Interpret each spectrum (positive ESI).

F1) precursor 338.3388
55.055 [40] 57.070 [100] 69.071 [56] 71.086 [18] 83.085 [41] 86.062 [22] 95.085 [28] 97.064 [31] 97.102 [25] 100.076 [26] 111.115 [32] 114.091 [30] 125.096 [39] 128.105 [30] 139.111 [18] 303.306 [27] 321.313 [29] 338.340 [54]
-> Tentative composition C22H44NO+. Observed at 1415 s.
Peak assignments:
  m/z 55.055 C4H7+
  m/z 57.070 C4H9+
  m/z 69.071 C5H9+
  m/z 71.086 C5H11+
  m/z 83.085 C6H11+
  m/z 95.085 C7H11+
  m/z 97.064 C6H9O+
  m/z 97.102 C7H13+
  m/z 100.076 C5H10NO+
  m/z 111.115 C8H15+
  m/z 114.091 C6H12NO+
  m/z 125.096 C8H13O+
  m/z 139.111 C9H15O+
  m/z 303.306 C22H39+ (loss of H2O + NH3)
  m/z 321.313 C22H41O+ (loss of NH3)
  m/z 338.340 C22H44NO+ precursor

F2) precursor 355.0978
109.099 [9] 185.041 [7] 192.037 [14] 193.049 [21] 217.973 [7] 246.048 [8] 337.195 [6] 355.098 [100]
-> Ion C14H20NaO9+, likely [M+Na]+ of C14H20O9; structure open. Observed at 191 s.
Peak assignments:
  m/z 185.041 C6H10NaO5+
  m/z 193.049 C10H9O4+
  m/z 355.098 C14H20NaO9+ precursor
Structure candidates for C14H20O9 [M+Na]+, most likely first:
  Leonuriside A, COc1cc(O)cc(OC)c1OC1OC(CO)C(O)C(O)C1O, p=15%
  Koaburaside, COc1cc(OC2OC(CO)C(O)C(O)C2O)cc(OC)c1O, p=10%
  none of these, p=75%

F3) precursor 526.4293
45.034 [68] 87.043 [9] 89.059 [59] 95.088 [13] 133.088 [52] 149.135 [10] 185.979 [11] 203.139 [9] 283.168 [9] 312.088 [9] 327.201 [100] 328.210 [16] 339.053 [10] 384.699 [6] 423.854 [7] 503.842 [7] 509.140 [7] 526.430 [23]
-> The ion is C27H60NO8+. Likely class: Organooxygen compounds. Observed at 1369 s.
Peak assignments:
  m/z 45.034 C2H5O+
  m/z 87.043 C4H7O2+
  m/z 327.201 C14H31O8+
  m/z 526.430 C27H60NO8+ precursor

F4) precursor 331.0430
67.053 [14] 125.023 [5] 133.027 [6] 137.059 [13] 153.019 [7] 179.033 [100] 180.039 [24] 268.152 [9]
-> Ion C16H11O8+, likely [M+H]+ of C16H10O8; structure open. Observed at 398 s.
Peak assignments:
  m/z 125.023 C6H5O3+
  m/z 153.019 C7H5O4+
  m/z 179.033 C9H7O4+

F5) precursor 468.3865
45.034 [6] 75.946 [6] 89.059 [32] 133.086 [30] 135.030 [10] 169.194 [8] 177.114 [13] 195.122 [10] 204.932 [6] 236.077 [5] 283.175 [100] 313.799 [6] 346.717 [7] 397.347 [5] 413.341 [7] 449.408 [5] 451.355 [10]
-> Ion C24H54NO7+, likely [M+NH4]+ of C24H50O7; structure open. Likely class: Organooxygen compounds. Observed at 1293 s.
Peak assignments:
  m/z 45.034 C2H5O+
  m/z 169.194 C12H25+
  m/z 195.122 C8H19O5+
  m/z 283.175 C12H27O7+
Structure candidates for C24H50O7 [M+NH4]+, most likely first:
  Hexaethylene glycol monododecyl ether, CCCCCCCCCCCCOCCOCCOCCOCCOCCOCCO, p=45%
  CCCCCCCCCCC(C)OCCOCCOCCOCCOCCOCCO (in silico), p=4%
  CCCCCCCC(CCCC)OCCOCCOCCOCCOCCOCCO, p=3%
  none of these, p=48%

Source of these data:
Organism or sample type: Nepenthes x ventrata
Instrument: Bruker Daltonics maXis series
Sample metadata: method: diluted 1:10 injection, positive mode; material: leaf blade; time: 72 h; treatment: untreated (no prey); extract: polar (methanol buffer)
Title: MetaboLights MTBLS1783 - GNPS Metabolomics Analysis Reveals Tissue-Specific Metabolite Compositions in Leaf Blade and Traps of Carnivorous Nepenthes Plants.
